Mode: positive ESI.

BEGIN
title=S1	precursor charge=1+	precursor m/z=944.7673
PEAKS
119.0832,1 | 159.1186,1 | 269.2266,1
287.2348,1 | 287.2518,1 | 293.2245,1 "C22H29+"
311.2363,1 | 313.2695,3 | 597.4931,1
599.4988,15 | 601.5205,3 "C39H69O4+" | 623.4979,12
641.5277,1 | 651.5261,1 | 671.5048,4 "C45H67O4+"
875.6929,1 | 886.6639,2 | 886.6936,2 "C57H92NO6+ (C4H10 lost)"
926.7471,1 | 927.7393,4 "C61H99O6+ (NH3 lost)" | 927.7808,1
944.7661,100 "precursor"
END
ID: triacylglycerol; TG 58:10; C61H98O6; [M+NH4]+. It comes off at 10.0 min.

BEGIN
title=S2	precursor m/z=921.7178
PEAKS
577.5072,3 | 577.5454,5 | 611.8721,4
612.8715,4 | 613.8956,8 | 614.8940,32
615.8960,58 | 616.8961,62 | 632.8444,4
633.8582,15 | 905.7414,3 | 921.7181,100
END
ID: No confident match or formula. It comes off at 10.3 min.

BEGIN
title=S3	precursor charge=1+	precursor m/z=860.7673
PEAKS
184.0723,1 | 207.9904,1 | 337.2636,1
339.2877,1 "C21H39O3+" | 533.4366,1 | 537.4897,1 "C34H65O4+"
549.4934,2 | 559.4713,2 "C36H63O4+" | 561.4895,14 "C36H65O4+"
563.4999,13 "C36H67O4+" | 565.5178,5 "C36H69O4+" | 573.4689,1
573.4894,5 "C37H65O4+" | 575.5037,16 "C37H67O4+" | 577.5081,3
577.5273,3 | 587.5031,13 "C38H67O4+" | 589.5181,7 "C38H69O4+"
601.5125,9 | 603.5341,8 "C39H71O4+" | 615.5182,1
675.6339,2 | 800.7375,1 | 825.7200,2
842.8210,2 | 843.7309,1 | 843.7502,3
860.7679,100 "precursor"
END
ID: Ion formula C54H102NO6+; adduct and structure open. (p = 1.00). It comes off at 10.3 min.

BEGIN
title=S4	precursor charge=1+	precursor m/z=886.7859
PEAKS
184.0692,2 | 237.2242,1 | 537.4905,4
575.4905,2 | 575.5067,8 "C37H67O4+" | 577.5095,1
585.4872,2 "C38H65O4+" | 587.5080,8 | 589.5202,23 "C38H69O4+"
591.5186,2 | 591.5422,2 | 599.5017,13 "C39H67O4+"
601.4954,6 | 601.5278,3 | 603.5396,2
605.5149,3 "C38H69O5+" | 613.5399,1 "C37H73O6+" | 627.5400,4
851.7244,2 | 868.8328,2 | 868.8567,2
868.8817,2 | 869.5412,1 | 869.7414,8
869.7764,1 | 886.7844,100 "precursor"
END
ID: Ion formula C56H104NO6+; adduct and structure open. Class: Glycerolipids. (p = 0.98). It comes off at 10.4 min.

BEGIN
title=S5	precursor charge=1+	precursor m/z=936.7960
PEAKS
311.2298,3 | 313.2489,1 | 591.5256,34 "C37H69NO4+•"
613.8849,9 | 614.8970,2 | 623.4954,1
637.5094,5 "C41H67NO4+•" | 649.5051,3 | 649.5286,1
651.5230,1 | 663.5378,2 "C44H71O4+" | 665.5342,1
854.7098,9 "C58H94O4+•" | 919.7587,5 | 919.8060,2
936.7961,100 "precursor"
END
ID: Ion formula C60H106NO6+; adduct and structure open. Class: Glycerolipids. (p = 1.00). It comes off at 10.4 min.

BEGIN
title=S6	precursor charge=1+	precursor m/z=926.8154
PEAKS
269.2257,1 "C20H29+" | 313.2514,1 "C22H33O+" | 313.2704,1
315.2787,1 | 339.2877,1 "C21H39O3+" | 341.3045,1 "C21H41O3+"
577.5156,10 "C37H69O4+" | 579.5347,10 "C37H71O4+" | 580.5393,2
581.5359,1 | 581.5536,1 | 599.5087,1
603.5128,1 | 603.5380,2 "C39H71O4+" | 605.5498,3 "C39H73O4+"
624.5062,1 | 625.5172,11 "C41H69O4+" | 627.5372,7 "C41H71O4+"
629.5559,1 | 653.5493,12 "C43H73O4+" | 827.7014,1
891.7856,1 "C59H103O5+ (H2O + NH3 lost)" | 909.7890,12 "C59H105O6+ (NH3 lost)" | 926.8121,100 "precursor"
END
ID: Lipid: TG 56:5 (C59H104O6, [M+NH4]+). It comes off at 10.5 min.

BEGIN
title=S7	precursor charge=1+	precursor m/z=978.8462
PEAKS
293.2250,1 "C22H29+" | 313.2496,3 | 341.3080,1
631.5406,1 | 631.5660,7 "C41H75O4+" | 631.5921,1
633.5805,22 "C41H77O4+" | 651.5299,6 | 677.5226,1
677.5425,2 "C44H71NO4+•" | 677.5661,1 | 679.5563,6 "C44H73NO4+•"
681.5551,1 | 896.7389,5 | 896.7626,3 "C61H100O4+•"
896.7900,6 "C61H102NO3+ (C2H10O3 lost)" | 919.7177,2 | 925.7993,1 "C63H105O4+ (2 H2O + NH3 lost)"
943.8084,4 "C63H107O5+ (H2O + NH3 lost)" | 961.7990,4 | 961.8554,6
978.8442,100 "precursor"
END
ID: Ion formula C63H112NO6+; adduct and structure open. Class: Glycerolipids. (p = 1.00). It comes off at 10.7 min.

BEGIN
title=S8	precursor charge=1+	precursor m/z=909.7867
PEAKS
59.0637,6 | 60.0844,1 | 283.0210,1
579.5364,25 | 625.5212,2 "C39H70NaO4+" | 627.5126,2
629.5488,2 | 652.5282,5 | 808.5825,3
849.7806,1 | 909.7876,100 "precursor"
END
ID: Tentative composition C57H106NaO6+. It comes off at 10.8 min.

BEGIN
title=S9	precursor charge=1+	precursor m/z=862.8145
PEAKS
563.5374,34 "C37H71O3+" | 565.5547,41 "C37H73O3+" | 575.5068,14
577.5182,33 "C37H69O4+" | 579.5348,6 | 589.5548,97 "C39H73O3+"
591.5730,6 | 605.5480,11 | 780.5532,9
845.7965,11 "C55H105O5+ (NH3 lost)" | 862.8181,100 "precursor"
END
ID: Level 3: C55H104O5 | [M+NH4]+ | TG O-52:2 or isomer. Only the total of carbons and double bonds is known. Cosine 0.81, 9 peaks. It comes off at 11.0 min.

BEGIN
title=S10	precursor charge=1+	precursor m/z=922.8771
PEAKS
509.4455,3 | 523.4744,5 "C33H63O4+" | 537.4847,10 "C34H65O4+"
537.5276,1 | 551.4885,1 | 565.5158,1 "C36H69O4+"
575.5046,1 | 577.3701,1 | 579.5223,1
607.5680,8 "C39H75O4+" | 621.5789,3 "C40H77O4+" | 633.8676,2
634.8499,2 | 635.6006,5 "C41H79O4+" | 649.6129,17 "C42H81O4+"
663.6287,17 "C43H83O4+" | 677.6355,7 | 691.6563,3 "C45H87O4+"
837.6945,1 | 862.5386,1 | 905.7667,1
922.8757,100 "precursor"
END
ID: Ion formula C58H116NO6+; adduct and structure open. Class: Glycerolipids. (p = 1.00). It comes off at 11.4 min.

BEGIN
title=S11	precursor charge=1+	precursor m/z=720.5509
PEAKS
579.5319,93 "C37H71O4+ (C2H8NO4P lost)" | 605.5538,9 | 720.5486,100 "precursor"
END
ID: Lipid: PE 34:0 (C39H78NO8P, [M+H]+). It comes off at 11.8 min.

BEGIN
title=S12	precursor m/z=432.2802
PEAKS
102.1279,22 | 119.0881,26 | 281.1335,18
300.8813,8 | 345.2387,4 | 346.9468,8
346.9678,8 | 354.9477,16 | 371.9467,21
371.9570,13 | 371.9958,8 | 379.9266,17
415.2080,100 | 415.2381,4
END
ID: Unknown. It comes off at 15.4 min.

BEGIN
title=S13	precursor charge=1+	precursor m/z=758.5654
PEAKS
124.9996,1 "C2H6O4P+" | 184.0717,16 | 281.0568,1 "C13H14O5P+"
415.0337,2 | 700.4974,2 | 758.5691,100 "precursor"
END
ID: PC 34:2, C42H80NO8P, [M+H]+; phosphatidylcholine by its class-specific fragments. It comes off at 16.2 min.

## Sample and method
Sample origin: Rattus norvegicus
Strain: low capacity runner (LCR)
Material: isolated skeletal muscle mitochondria (gastrocnemius)
Method: positive mode
Treatment: rest (no exercise)
Title: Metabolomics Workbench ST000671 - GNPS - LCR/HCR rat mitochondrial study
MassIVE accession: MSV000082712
